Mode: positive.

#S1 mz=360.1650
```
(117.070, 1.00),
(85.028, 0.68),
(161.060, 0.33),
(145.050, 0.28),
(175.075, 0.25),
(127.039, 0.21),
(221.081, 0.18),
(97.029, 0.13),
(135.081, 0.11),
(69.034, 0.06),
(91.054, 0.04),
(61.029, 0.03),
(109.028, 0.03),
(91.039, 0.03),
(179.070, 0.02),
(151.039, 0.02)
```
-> C16H26NO8+; most likely C16H22O8 as [M+NH4]+. No structure assigned. (p = 0.97). tR 298 s.
Assigned peaks: 175.075 C11H11O2+ | 161.060 C10H9O2+ | 145.050 C6H9O4+ | 135.081 C9H11O+ | 127.039 C6H7O3+ | 117.070 C9H9+ | 97.029 C5H5O2+ | 91.054 C7H7+ | 85.028 C4H5O2+ | 69.034 C4H5O+

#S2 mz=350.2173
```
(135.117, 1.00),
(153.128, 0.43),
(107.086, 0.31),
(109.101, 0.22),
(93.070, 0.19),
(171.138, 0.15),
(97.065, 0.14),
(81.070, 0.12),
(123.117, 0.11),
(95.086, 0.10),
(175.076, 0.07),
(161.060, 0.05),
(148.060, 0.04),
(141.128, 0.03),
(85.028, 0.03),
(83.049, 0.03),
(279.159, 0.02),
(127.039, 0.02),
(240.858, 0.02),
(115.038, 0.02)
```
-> C16H32NO7+; most likely C16H28O7 as [M+NH4]+. No structure assigned. (p = 0.98). tR 304 s.
Assigned peaks: 175.076 C11H11O2+ | 171.138 C10H19O2+ | 161.060 C10H9O2+ | 153.128 C10H17O+ | 135.117 C10H15+ | 123.117 C9H15+ | 109.101 C8H13+ | 107.086 C8H11+ | 97.065 C6H9O+ | 95.086 C7H11+ | 93.070 C7H9+ | 81.070 C6H9+

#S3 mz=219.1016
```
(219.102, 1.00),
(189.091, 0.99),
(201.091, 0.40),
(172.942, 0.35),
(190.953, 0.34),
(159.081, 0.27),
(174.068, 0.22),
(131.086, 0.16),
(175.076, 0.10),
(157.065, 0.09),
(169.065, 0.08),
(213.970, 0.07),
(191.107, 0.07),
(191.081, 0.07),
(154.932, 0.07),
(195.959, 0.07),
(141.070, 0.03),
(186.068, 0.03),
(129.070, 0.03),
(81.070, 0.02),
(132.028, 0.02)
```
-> Ion formula C13H15O3+; adduct and structure open. (p = 0.99). tR 299 s.
Assigned peaks: 219.102 precursor | 201.091 C13H13O2+ | 191.107 C12H15O2+ | 189.091 C12H13O2+ | 175.076 C11H11O2+ | 174.068 C11H10O2+• | 169.065 C12H9O+ | 159.081 C11H11O+ | 157.065 C11H9O+ | 131.086 C10H11+

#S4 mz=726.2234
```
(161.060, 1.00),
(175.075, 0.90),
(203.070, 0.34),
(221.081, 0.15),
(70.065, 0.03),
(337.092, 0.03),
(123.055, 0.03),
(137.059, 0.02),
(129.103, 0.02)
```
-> Unknown. tR 297 s.

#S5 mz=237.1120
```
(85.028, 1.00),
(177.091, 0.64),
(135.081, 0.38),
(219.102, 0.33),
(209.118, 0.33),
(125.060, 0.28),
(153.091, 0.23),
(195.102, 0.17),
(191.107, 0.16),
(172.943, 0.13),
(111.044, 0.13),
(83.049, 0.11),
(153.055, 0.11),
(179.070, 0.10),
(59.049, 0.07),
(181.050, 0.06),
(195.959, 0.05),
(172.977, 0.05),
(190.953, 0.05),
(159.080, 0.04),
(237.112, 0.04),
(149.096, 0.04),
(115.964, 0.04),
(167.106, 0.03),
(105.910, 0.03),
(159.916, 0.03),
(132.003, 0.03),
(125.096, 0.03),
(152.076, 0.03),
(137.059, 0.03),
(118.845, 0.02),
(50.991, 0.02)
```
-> C13H17O4+; most likely C13H16O4 as [M+H]+. No structure assigned. (p = 0.80). tR 296 s.
Assigned peaks: 237.112 precursor | 219.102 C13H15O3+ | 209.118 C12H17O3+ | 195.102 C11H15O3+ | 191.107 C12H15O2+ | 181.050 C9H9O4+ | 179.070 C10H11O3+ | 177.091 C11H13O2+ | 159.080 C11H11O+ | 153.091 C9H13O2+ | 153.055 C8H9O3+ | 135.081 C9H11O+ | 125.060 C7H9O2+ | 111.044 C6H7O2+ | 85.028 C4H5O2+ | 83.049 C5H7O+ | 59.049 C3H7O+
Chance of each structure for C13H16O4 [M+H]+: CC1(C)CC(=O)C2=C(C1)OC1OC(=O)CC21C 0.08 | CC1(C)CC(=O)C2=C(C1)OC1(C)OC(=O)CC21 0.05 | not listed 0.87

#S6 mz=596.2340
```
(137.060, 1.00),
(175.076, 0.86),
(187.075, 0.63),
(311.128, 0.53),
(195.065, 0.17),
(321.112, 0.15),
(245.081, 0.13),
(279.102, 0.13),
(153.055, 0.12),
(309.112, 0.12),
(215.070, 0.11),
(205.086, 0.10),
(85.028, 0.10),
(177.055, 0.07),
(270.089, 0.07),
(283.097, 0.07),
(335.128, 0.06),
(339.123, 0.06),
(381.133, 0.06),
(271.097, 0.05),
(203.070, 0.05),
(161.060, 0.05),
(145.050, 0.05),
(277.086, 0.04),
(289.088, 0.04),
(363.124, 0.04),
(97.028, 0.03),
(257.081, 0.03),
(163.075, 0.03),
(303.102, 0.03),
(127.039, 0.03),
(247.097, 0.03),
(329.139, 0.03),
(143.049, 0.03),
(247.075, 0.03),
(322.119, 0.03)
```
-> C28H38NO13+; most likely C28H34O13 as [M+NH4]+. No structure assigned. Likely class: Lignan glycosides. (p = 1.00). tR 301 s.
Assigned peaks: 339.123 C20H19O5+ | 321.112 C20H17O4+ | 311.128 C19H19O4+ | 309.112 C19H17O4+ | 283.097 C17H15O4+ | 279.102 C18H15O3+ | 277.086 C18H13O3+ | 271.097 C16H15O4+ | 245.081 C14H13O4+ | 215.070 C13H11O3+ | 205.086 C12H13O3+ | 203.070 C12H11O3+ | 195.065 C10H11O4+ | 187.075 C12H11O2+ | 177.055 C10H9O3+ | 175.076 C11H11O2+ | 161.060 C10H9O2+ | 153.055 C8H9O3+ | 145.050 C6H9O4+ | 137.060 C8H9O2+ | 85.028 C4H5O2+

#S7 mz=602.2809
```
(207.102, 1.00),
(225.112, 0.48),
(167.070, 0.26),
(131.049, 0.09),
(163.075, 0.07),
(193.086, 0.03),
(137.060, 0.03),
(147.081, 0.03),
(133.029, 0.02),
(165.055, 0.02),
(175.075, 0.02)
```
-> C28H44NO13+; most likely C28H40O13 as [M+NH4]+. No structure assigned. Likely class: Lignan glycosides. (p = 0.99). tR 302 s.
Assigned peaks: 225.112 C12H17O4+ | 207.102 C12H15O3+ | 167.070 C9H11O3+ | 163.075 C10H11O2+ | 131.049 C9H7O+

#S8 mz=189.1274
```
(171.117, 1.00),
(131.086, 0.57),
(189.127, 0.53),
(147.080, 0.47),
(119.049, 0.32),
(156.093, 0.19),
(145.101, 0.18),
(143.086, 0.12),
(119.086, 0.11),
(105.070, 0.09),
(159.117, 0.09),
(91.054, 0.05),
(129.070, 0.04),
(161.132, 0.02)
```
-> Ion formula C13H17O+; adduct and structure open. (p = 1.00). tR 298 s.
Assigned peaks: 189.127 precursor | 171.117 C13H15+ | 159.117 C12H15+ | 156.093 C12H12+• | 147.080 C10H11O+ | 145.101 C11H13+ | 143.086 C11H11+ | 131.086 C10H11+ | 119.086 C9H11+ | 119.049 C8H7O+ | 105.070 C8H9+ | 91.054 C7H7+

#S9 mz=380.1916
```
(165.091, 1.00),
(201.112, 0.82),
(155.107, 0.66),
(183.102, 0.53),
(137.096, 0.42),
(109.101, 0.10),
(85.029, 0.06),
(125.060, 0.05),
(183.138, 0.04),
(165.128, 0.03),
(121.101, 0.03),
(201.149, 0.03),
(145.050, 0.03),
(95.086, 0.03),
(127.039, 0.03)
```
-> C16H30NO9+; most likely C16H26O9 as [M+NH4]+. No structure assigned. (p = 0.99). tR 304 s.
Assigned peaks: 201.112 C10H17O4+ | 183.138 C11H19O2+ | 183.102 C10H15O3+ | 165.091 C10H13O2+ | 155.107 C9H15O2+ | 137.096 C9H13O+ | 125.060 C7H9O2+ | 109.101 C8H13+ | 85.029 C4H5O2+

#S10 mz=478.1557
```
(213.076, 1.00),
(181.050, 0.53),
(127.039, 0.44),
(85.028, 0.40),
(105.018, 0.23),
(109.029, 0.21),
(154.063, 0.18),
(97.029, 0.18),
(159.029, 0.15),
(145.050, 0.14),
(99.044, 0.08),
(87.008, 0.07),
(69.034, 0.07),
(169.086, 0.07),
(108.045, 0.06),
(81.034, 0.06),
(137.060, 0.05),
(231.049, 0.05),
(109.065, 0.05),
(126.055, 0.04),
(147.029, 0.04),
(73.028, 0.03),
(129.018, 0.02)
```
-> C19H28NO13+; most likely C19H24O13 as [M+NH4]+. No structure assigned. Likely class: Tannins. (p = 0.99). tR 304 s.
Assigned peaks: 231.049 C9H11O7+ | 213.076 C10H13O5+ | 181.050 C9H9O4+ | 169.086 C9H13O3+ | 159.029 C6H7O5+ | 154.063 C8H10O3+• | 145.050 C6H9O4+ | 137.060 C8H9O2+ | 127.039 C6H7O3+ | 109.065 C7H9O+ | 109.029 C6H5O2+ | 105.018 C3H5O4+ | 99.044 C5H7O2+ | 97.029 C5H5O2+ | 87.008 C3H3O3+ | 85.028 C4H5O2+ | 81.034 C5H5O+ | 69.034 C4H5O+
Chance of each structure for C19H24O13 [M+NH4]+: COC(=O)c1cc(OC)c(OC2OC(COC(=O)CC(=O)O)C(O)C(O)C2O)c(OC)c1 (in silico) 0.19 | not listed 0.81

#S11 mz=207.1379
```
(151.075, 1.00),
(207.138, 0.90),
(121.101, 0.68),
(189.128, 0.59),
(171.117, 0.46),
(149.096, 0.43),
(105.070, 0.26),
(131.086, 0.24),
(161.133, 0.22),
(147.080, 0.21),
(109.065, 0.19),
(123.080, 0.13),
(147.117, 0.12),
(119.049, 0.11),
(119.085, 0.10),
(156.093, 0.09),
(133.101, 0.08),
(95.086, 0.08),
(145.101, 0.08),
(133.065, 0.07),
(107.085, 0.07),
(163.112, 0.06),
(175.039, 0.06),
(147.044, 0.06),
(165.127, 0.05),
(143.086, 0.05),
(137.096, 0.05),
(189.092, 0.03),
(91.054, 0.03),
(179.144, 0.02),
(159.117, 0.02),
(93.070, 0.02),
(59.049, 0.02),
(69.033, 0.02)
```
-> Ion formula C13H19O2+; adduct and structure open. (p = 1.00). tR 297 s.
Assigned peaks: 207.138 precursor | 189.128 C13H17O+ | 171.117 C13H15+ | 165.127 C11H17O+ | 163.112 C11H15O+ | 161.133 C12H17+ | 151.075 C9H11O2+ | 149.096 C10H13O+ | 147.117 C11H15+ | 147.080 C10H11O+ | 145.101 C11H13+ | 143.086 C11H11+ | 137.096 C9H13O+ | 133.101 C10H13+ | 133.065 C9H9O+ | 131.086 C10H11+ | 123.080 C8H11O+ | 121.101 C9H13+ | 119.085 C9H11+ | 119.049 C8H7O+ | 109.065 C7H9O+ | 107.085 C8H11+ | 105.070 C8H9+ | 95.086 C7H11+

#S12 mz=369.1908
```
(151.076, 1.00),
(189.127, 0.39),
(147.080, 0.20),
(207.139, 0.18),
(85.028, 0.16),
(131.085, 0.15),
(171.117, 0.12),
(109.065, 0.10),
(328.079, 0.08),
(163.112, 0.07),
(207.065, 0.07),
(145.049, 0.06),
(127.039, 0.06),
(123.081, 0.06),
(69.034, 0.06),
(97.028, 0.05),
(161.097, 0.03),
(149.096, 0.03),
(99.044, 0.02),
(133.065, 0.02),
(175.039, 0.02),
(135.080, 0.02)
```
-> Ion formula C19H29O7+; adduct and structure open. (p = 0.95). tR 299 s.
Assigned peaks: 207.139 C13H19O2+ | 207.065 C11H11O4+ | 189.127 C13H17O+ | 171.117 C13H15+ | 163.112 C11H15O+ | 151.076 C9H11O2+ | 147.080 C10H11O+ | 145.049 C6H9O4+ | 131.085 C10H11+ | 127.039 C6H7O3+ | 123.081 C8H11O+ | 109.065 C7H9O+ | 97.028 C5H5O2+ | 85.028 C4H5O2+ | 69.034 C4H5O+

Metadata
Species: Arabidopsis thaliana
Instrument: Q Exactive
Study design: Kava (Piper methysticum) styrylpyrone synthases SPS1 and SPS2 and chalcone synthase CHS were expressed in the Arabidopsis thaliana tt4-2 mutant background. Metabolite profiles of independent transgenic lines are compared with the tt4-2 mutant and wild-type Columbia.
Sample: genotype: tt4-2 mutant expressing kava SPS1
Dataset: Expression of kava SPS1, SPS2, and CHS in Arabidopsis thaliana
